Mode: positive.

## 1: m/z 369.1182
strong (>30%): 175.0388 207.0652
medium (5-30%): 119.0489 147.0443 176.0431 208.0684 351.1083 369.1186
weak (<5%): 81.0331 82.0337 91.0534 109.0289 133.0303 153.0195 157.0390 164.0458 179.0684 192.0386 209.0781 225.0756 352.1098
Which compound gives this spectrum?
Ion formula C17H21O9+; adduct and structure open. Likely class: Cinnamic acids and derivatives. Estimated probability 1.00. tR 165 s.

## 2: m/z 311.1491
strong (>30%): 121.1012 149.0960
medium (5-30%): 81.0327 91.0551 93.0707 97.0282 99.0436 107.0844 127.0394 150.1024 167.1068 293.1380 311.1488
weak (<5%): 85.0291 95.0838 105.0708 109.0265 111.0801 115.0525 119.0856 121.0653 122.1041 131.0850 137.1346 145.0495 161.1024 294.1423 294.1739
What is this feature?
Ion formula C16H23O6+; adduct and structure open. Estimated probability 1.00. tR 183 s.

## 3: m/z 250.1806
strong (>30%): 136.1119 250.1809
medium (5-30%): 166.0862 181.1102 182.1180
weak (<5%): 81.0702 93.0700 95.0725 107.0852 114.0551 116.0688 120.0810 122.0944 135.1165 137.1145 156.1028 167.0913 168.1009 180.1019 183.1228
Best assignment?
C15H24NO2+; most likely C15H23NO2 as [M+H]+. No structure assigned. Estimated probability 0.97. tR 170 s.

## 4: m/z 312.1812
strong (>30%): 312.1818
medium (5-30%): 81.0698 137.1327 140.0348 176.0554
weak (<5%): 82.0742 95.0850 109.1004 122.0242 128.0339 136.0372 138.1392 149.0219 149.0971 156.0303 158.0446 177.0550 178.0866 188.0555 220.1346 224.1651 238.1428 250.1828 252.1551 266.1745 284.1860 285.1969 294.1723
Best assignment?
C16H26NO5+; most likely C16H25NO5 as [M+H]+. No structure assigned. Estimated probability 0.74. tR 179 s.

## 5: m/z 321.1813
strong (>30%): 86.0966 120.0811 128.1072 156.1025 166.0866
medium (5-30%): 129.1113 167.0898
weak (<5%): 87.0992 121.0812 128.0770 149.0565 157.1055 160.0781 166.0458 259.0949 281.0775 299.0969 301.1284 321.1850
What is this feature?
C17H25N2O4+; most likely C17H24N2O4 as [M+H]+. No structure assigned. Estimated probability 0.99. tR 204 s.
Chance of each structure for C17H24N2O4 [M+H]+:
- CC(=O)NC(CC(C)C)C(=O)NC(Cc1ccccc1)C(=O)O 0.20
- CCC(C)C(NC(C)=O)C(=O)NC(Cc1ccccc1)C(=O)O (in silico) 0.16
- something else 0.64

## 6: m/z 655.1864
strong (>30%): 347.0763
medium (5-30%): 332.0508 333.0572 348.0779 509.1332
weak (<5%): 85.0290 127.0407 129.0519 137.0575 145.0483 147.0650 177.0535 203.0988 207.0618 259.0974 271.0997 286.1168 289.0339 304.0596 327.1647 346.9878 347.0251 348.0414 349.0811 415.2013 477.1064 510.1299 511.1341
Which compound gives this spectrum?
Ion formula C29H35O17+; adduct and structure open. Estimated probability 1.00. tR 164 s.

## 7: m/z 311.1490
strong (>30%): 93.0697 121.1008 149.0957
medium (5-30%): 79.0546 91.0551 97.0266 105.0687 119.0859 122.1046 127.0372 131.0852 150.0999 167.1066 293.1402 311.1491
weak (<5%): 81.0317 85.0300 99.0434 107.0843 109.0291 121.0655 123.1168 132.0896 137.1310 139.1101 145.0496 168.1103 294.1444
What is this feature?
Ion formula C16H23O6+; adduct and structure open. Estimated probability 1.00. tR 184 s.

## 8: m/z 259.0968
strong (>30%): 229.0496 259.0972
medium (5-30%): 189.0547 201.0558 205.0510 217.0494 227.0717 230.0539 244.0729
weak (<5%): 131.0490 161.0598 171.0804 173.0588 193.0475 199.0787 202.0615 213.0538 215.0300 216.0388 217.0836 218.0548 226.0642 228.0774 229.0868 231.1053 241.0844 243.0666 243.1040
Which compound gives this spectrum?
Ion formula C15H15O4+; adduct and structure open. Estimated probability 1.00. tR 177 s.

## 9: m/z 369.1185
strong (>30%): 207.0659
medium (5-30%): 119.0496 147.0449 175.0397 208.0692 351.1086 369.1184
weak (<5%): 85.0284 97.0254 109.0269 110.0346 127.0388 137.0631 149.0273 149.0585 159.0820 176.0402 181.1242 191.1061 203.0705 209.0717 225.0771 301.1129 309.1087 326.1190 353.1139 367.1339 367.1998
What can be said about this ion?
Ion formula C17H21O9+; adduct and structure open. Estimated probability 1.00. tR 197 s.

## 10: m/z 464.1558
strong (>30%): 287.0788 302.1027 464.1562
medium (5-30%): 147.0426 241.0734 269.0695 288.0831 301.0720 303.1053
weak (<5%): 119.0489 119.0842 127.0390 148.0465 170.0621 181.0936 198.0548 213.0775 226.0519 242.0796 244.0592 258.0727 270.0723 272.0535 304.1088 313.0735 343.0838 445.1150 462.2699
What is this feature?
C22H26NO10+; most likely C22H25NO10 as [M+H]+. No structure assigned. Likely class: Quinolines and derivatives. Estimated probability 0.97. tR 183 s.

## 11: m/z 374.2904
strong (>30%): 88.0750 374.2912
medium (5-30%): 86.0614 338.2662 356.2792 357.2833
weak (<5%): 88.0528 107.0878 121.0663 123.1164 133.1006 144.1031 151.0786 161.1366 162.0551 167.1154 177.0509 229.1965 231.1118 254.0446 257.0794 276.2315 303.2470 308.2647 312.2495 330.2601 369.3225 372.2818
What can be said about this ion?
Ion formula C20H40NO5+; adduct and structure open. Estimated probability 0.90. tR 183 s.

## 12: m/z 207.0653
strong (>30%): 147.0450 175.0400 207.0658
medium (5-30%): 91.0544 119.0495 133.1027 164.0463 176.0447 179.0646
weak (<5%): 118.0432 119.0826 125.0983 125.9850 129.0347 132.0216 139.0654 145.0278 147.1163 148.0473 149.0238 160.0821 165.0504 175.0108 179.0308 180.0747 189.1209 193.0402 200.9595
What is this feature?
Sinapic acid, COc1cc(C=CC(=O)O)cc(OC)c1O or a close isomer (C11H12O5, [M+H-H2O]+). Estimated probability 0.96. tR 162 s.
Chance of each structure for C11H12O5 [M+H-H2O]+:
- Sinapic acid, COc1cc(C=CC(=O)O)cc(OC)c1O 0.40
- something else 0.60

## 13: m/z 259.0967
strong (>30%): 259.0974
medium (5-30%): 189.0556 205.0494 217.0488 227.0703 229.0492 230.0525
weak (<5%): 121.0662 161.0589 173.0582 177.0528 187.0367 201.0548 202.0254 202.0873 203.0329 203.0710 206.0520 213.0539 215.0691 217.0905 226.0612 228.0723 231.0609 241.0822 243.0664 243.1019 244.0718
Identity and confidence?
Ion formula C15H15O4+; adduct and structure open. Estimated probability 1.00. tR 176 s.

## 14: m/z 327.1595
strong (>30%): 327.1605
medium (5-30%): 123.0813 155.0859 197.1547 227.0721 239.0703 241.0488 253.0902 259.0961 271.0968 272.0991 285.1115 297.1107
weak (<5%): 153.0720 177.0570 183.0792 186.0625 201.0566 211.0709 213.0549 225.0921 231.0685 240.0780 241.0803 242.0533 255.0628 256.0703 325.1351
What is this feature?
Ion formula C20H23O4+; adduct and structure open. Estimated probability 1.00. tR 180 s.

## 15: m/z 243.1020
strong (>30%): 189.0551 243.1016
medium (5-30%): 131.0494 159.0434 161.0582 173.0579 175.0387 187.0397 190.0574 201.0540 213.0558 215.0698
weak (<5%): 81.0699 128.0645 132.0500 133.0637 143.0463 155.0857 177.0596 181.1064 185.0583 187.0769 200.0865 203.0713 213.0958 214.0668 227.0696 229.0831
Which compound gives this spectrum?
Ion formula C15H15O3+; adduct and structure open. Likely class: Coumarins and derivatives. Estimated probability 1.00. tR 172 s.

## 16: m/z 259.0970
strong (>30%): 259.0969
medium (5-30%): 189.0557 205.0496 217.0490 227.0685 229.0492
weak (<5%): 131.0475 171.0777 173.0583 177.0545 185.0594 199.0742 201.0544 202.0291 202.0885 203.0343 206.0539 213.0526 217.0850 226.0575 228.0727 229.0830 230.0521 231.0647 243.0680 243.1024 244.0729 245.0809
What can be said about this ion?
Ion formula C15H15O4+; adduct and structure open. Estimated probability 1.00. tR 207 s.

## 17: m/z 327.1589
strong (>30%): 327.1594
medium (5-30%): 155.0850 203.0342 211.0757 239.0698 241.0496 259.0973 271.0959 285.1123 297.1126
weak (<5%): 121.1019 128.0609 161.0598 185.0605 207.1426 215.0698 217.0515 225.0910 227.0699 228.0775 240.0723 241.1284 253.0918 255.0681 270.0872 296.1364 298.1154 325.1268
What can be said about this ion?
Ion formula C20H23O4+; adduct and structure open. Estimated probability 1.00. tR 187 s.

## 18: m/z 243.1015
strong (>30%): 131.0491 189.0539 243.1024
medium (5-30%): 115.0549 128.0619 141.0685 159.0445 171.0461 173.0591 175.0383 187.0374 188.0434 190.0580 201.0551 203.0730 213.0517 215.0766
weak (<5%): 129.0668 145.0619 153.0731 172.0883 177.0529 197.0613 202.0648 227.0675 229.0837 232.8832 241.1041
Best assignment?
Ion formula C15H15O3+; adduct and structure open. Estimated probability 1.00. tR 164 s.

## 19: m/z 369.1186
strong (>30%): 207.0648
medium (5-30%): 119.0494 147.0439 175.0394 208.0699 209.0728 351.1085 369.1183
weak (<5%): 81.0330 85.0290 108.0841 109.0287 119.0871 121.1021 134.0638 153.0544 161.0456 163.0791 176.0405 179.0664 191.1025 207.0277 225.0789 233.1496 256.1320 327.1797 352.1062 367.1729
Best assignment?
Ion formula C17H21O9+; adduct and structure open. Estimated probability 1.00. tR 199 s.

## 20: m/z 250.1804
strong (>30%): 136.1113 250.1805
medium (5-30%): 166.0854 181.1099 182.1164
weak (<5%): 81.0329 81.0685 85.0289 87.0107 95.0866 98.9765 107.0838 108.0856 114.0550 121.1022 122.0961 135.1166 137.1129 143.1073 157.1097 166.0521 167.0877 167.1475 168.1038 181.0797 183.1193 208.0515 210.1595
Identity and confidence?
C15H24NO2+; most likely C15H23NO2 as [M+H]+. No structure assigned. Estimated probability 0.95. tR 171 s.

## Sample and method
Source: Citrus sinensis
MS platform: maXis 4G
Preparation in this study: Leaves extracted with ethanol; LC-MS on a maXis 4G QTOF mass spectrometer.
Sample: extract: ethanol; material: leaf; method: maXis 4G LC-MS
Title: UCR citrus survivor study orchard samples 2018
